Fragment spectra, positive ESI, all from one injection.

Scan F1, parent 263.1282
[249.112,5.3] [C14H17O4+ (loss of CH2)] [245.154,2.7] [231.102,32.0] [C14H15O3+ (loss of CH4O)] [217.123,22.7] [C14H17O2+ (loss of CH2O2)] [203.107,28.9] [C13H15O2+ (loss of C2H4O2)] [185.096,100.0] [C13H13O+ (loss of C2H6O3)] [167.086,47.1] [C13H11+ (loss of C2H8O4)] [157.122,6.4] [157.102,15.6] [C12H13+] [143.086,41.7] [C11H11+] [141.070,11.8] [C11H9+] [129.070,20.0] [C10H9+] [99.044,3.2]
What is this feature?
The ion is C15H19O4+. Estimated probability 1.00. RT = 8.2 min

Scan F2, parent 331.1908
[331.191,100.0] [C20H27O4+ (precursor)] [313.180,34.6] [C20H25O3+ (loss of H2O)] [313.144,22.0] [295.227,65.2] [285.185,16.4] [C19H25O2+ (loss of CH2O2)] [281.117,16.0] [277.217,31.4] [263.107,30.2] [235.112,19.6] [C17H15O+ (loss of C3H12O3)] [203.107,79.1] [C13H15O2+] [147.117,14.5] [C11H15+] [139.112,16.8] [C9H15O+] [121.101,28.2] [C9H13+] [113.096,15.2] [C7H13O+] [107.086,16.2] [C8H11+] [95.086,26.1] [C7H11+] [93.070,18.4] [C7H9+] [81.070,23.1] [C6H9+]
Best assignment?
The ion is C20H27O4+. Estimated probability 0.99. RT = 8.2 min

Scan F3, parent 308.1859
[308.186,5.0] [C17H26NO4+ (precursor)] [291.159,100.0] [C17H23O4+ (loss of NH3)] [273.149,32.9] [C17H21O3+ (loss of H2O + NH3)] [245.154,53.0] [C16H21O2+ (loss of CH5NO2)] [227.143,13.9] [C16H19O+ (loss of CH7NO3)] [217.159,4.5] [C15H21O+ (loss of C2H5NO3)] [199.148,3.4] [177.091,3.9] [171.081,2.4] [153.091,51.2] [C9H13O2+] [151.076,27.9] [C9H11O2+] [123.080,5.0] [C8H11O+] [107.086,6.2] [C8H11+] [93.070,7.5] [C7H9+]
Identity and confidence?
C17H26NO4+; most likely C17H22O4 as [M+NH4]+. No structure assigned. Estimated probability 0.99. RT = 8.2 min

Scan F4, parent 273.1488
[273.149,100.0] [C17H21O3+ (precursor)] [255.138,37.9] [C17H19O2+ (loss of H2O)] [245.154,13.4] [C16H21O2+ (loss of CO)] [227.144,21.1] [C16H19O+ (loss of CH2O2)] [209.133,15.6] [C16H17+ (loss of CH2O2 + H2O)] [199.148,12.1] [C15H19+ (loss of C2H2O3)] [189.091,13.5] [C12H13O2+ (loss of C5H8O)] [169.101,14.9] [C13H13+] [157.101,15.0] [C12H13+] [155.086,11.3] [C12H11+] [145.101,19.3] [C11H13+] [143.086,15.2] [C11H11+] [131.086,11.0] [C10H11+] [119.086,11.5] [C9H11+] [107.086,11.2] [C8H11+] [105.070,16.6] [C8H9+] [95.086,10.9] [C7H11+] [93.070,11.2] [C7H9+]
What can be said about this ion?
The ion is C17H21O3+. Estimated probability 1.00. Possibly an in-source product of F3. RT = 8.2 min

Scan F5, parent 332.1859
[332.188,100.0] [C19H26NO4+ (precursor)] [315.159,17.7] [C19H23O4+ (loss of NH3)] [314.181,18.6] [296.231,20.6] [287.128,20.6] [C17H19O4+ (loss of C2H7N)] [286.186,11.0] [279.160,11.2] [C16H23O4+ (loss of C3H3N)] [265.143,20.9] [C15H21O4+ (loss of C4H5N)] [237.149,11.1] [C14H21O3+ (loss of C5H5NO)] [223.112,20.6] [C16H15O+] [205.124,14.8] [192.138,14.1] [C12H18NO+] [153.091,13.2] [C9H13O2+] [121.102,14.1] [C9H13+] [107.086,12.2] [C8H11+] [95.085,15.9] [C7H11+] [93.070,12.9] [C7H9+] [81.070,11.2] [C6H9+]
What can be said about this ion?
The ion is C19H26NO4+. Estimated probability 1.00. RT = 8.2 min

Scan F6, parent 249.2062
[231.174,9.8] [231.138,18.3] [217.087,8.0] [203.144,12.8] [189.128,11.5] [189.091,10.5] [173.154,75.9] [C10H21O2+ (loss of C3H8O2)] [161.096,7.1] [147.117,7.2] [C11H15+] [145.101,9.5] [133.101,8.2] [C10H13+] [129.018,7.1] [121.101,7.9] [C9H13+] [119.086,9.9] [C9H11+] [117.091,70.2] [C6H13O2+] [115.112,100.0] [C7H15O+] [107.086,7.6] [C8H11+] [97.101,16.6] [C7H13+]
What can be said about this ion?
C13H29O4+; most likely C13H28O4 as [M+H]+. No structure assigned. Likely class: Organooxygen compounds. Estimated probability 0.99. RT = 8.2 min

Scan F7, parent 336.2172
[336.218,100.0] [C19H30NO4+ (precursor)] [319.191,16.4] [C19H27O4+ (loss of NH3)] [319.154,28.8] [301.180,16.6] [C19H25O3+ (loss of H2O + NH3)] [301.144,20.8] [291.160,33.7] [C17H23O4+ (loss of C2H7N)] [287.129,14.1] [273.149,28.0] [C17H21O3+ (loss of C2H9NO)] [269.118,10.5] [259.133,12.8] [C16H19O3+ (loss of C3H11NO)] [245.154,22.0] [C16H21O2+ (loss of C3H9NO2)] [241.123,23.6] [C16H17O2+ (loss of C3H13NO2)] [213.128,19.6] [199.112,12.8] [195.118,11.5] [153.091,11.0] [C9H13O2+] [151.097,16.5] [C6H15O4+] [89.060,18.9]
Annotation?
C19H30NO4+; most likely C19H26O4 as [M+NH4]+. No structure assigned. Estimated probability 0.97. RT = 8.3 min

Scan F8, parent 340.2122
[323.185,8.7] [C18H27O5+ (loss of NH3)] [305.175,18.2] [C18H25O4+ (loss of H2O + NH3)] [291.159,11.9] [C17H23O4+ (loss of CH7NO)] [273.149,100.0] [C17H21O3+ (loss of CH9NO2)] [261.185,3.5] [255.138,21.7] [C17H19O2+ (loss of CH11NO3)] [245.154,35.2] [C16H21O2+ (loss of C2H9NO3)] [231.138,3.5] [229.159,3.1] [227.143,7.5] [C16H19O+] [211.148,3.6] [209.133,4.7] [C16H17+] [199.148,3.2] [189.091,3.2] [169.101,3.6] [145.101,4.1] [C11H13+] [119.086,2.7] [105.070,3.3]
Identity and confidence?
The ion is C18H30NO5+. Estimated probability 1.00. RT = 8.3 min

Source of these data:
Source given for the study: environmental samples
Mass spectrometer: Q Exactive
Study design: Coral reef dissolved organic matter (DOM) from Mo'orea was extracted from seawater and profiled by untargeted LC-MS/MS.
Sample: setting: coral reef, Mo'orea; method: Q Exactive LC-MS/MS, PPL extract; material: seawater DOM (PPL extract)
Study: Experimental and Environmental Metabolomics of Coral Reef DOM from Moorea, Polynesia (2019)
